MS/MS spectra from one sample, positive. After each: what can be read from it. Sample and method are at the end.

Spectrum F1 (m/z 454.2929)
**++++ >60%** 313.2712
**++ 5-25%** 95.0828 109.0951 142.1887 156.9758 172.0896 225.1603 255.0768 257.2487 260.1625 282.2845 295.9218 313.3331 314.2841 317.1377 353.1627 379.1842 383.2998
Lipid: LPE 16:0 (C21H44NO7P, [M+H]+). The spectrum gives chain length, not branching or attachment site. Retention 6.7 min.
Assigned peaks: 225.1603 C10H26O3P+ | 257.2487 C16H33O2+ | 313.2712 C19H37O3+

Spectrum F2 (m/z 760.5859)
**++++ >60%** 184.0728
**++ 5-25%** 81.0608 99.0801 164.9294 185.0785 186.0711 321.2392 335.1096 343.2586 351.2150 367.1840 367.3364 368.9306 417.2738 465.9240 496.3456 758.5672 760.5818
Level 3: PC 34:1 | C42H82NO8P | [M+H]+. Retention 7.8 min.
Assigned peaks: 99.0801 C6H11O+ | 184.0728 C5H15NO4P+ | 351.2150 C20H31O5+ | 367.3364 C27H43+ | 417.2738 C22H42O5P+ | 760.5818 precursor

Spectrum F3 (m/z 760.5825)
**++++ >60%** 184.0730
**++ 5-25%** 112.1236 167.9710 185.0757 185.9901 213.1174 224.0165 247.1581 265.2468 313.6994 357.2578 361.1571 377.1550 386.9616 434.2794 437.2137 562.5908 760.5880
Level 3: PC 34:1 | C42H82NO8P | [M+H]+. Retention 8.1 min.
Assigned peaks: 184.0730 C5H15NO4P+ | 357.2578 C27H33+ | 562.5908 C38H76NO+ | 760.5880 precursor

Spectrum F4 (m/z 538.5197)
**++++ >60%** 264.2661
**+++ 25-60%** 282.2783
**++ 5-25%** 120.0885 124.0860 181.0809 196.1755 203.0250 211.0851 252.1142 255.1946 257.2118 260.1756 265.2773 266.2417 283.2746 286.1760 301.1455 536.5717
Fragments are those of a ceramide. Mass fits Cer 18:1;O2/16:0, C34H67NO3, as [M+H]+. Retention 8.9 min.
Assigned peaks: 255.1946 C15H27O3+ | 257.2118 C15H29O3+ | 264.2661 C18H34N+ | 282.2783 C18H36NO+

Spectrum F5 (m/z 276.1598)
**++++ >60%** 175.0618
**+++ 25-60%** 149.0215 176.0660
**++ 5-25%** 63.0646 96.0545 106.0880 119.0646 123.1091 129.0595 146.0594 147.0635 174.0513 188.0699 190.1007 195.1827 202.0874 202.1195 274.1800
C16H22NO3+; most likely C16H21NO3 as [M+H]+. No structure assigned. (p = 0.94). Retention 9.2 min.
Assigned peaks: 146.0594 C9H8NO+ | 175.0618 C10H9NO2+• | 188.0699 C11H10NO2+ loss of C5H12O | 202.0874 C12H12NO2+ loss of C4H10O
Possible structures for C16H21NO3 [M+H]+ (probability): 3-hydroxy-2-(7-hydroxyheptyl)-1H-quinolin-4-one, OCCCCCCCc1nc2ccccc2c(O)c1O (in silico), p=0.10 | other, p=0.90

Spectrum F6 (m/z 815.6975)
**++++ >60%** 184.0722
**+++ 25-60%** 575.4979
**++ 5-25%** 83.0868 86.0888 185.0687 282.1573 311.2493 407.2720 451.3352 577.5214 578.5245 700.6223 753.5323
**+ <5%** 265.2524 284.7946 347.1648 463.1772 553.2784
sphingomyelin; SM 42:1;O2; C47H95N2O6P; [M+H]+. Retention 9.6 min.
Assigned peaks: 184.0722 C5H15NO4P+ | 185.0687 C4H14N2O4P+ | 265.2524 C18H33O+ | 578.5245 C33H73NO4P+

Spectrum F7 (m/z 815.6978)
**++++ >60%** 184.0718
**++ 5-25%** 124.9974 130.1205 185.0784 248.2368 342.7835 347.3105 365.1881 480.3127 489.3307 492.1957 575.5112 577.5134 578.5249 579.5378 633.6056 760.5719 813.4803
SM 42:1;O2, C47H95N2O6P, [M+H]+; sphingomyelin by its class-specific fragments. Retention 9.6 min.
Assigned peaks: 124.9974 C4HN2O3+ | 184.0718 C5H15NO4P+ | 248.2368 C17H30N+ | 489.3307 C26H50O6P+ | 578.5249 C33H73NO4P+

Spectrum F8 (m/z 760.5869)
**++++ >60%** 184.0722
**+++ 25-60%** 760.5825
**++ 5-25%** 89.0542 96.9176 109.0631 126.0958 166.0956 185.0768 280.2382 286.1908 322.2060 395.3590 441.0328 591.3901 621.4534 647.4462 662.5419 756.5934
phosphatidylcholine; PC 34:1; C42H82NO8P; [M+H]+. Retention 10.7 min.
Assigned peaks: 184.0722 C5H15NO4P+ | 760.5825 precursor

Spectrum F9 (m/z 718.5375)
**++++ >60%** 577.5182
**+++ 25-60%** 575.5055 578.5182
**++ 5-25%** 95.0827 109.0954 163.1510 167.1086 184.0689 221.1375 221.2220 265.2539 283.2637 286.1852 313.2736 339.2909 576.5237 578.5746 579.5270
Ion formula C39H77NO8P+; adduct and structure open. Likely class: Glycerophospholipids. (p = 0.97). Retention 11.6 min.
Assigned peaks: 265.2539 C18H33O+ | 283.2637 C18H35O2+ | 313.2736 C19H37O3+ | 575.5055 C37H67O4+ | 577.5182 C37H69O4+

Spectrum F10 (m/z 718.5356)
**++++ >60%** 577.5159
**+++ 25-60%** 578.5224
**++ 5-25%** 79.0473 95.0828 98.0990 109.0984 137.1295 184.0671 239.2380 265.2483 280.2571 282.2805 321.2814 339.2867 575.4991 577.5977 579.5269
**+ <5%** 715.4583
[M+H]+ of PE 34:1, C39H76NO8P (rule-based lipid annotation). Retention 12.9 min.
Assigned peaks: 239.2380 C16H31O+ | 282.2805 C18H36NO+ | 339.2867 C21H39O3+ | 575.4991 C37H67O4+ | 577.5159 C37H69O4+ | 578.5224 C33H73NO4P+

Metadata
Organism or sample type: Pseudomonas aeruginosa
Acquired on: maXis
Treatment: bicarbonate
Strain: PA14
Data set: Bicarbonate and Pseudomonas 3D
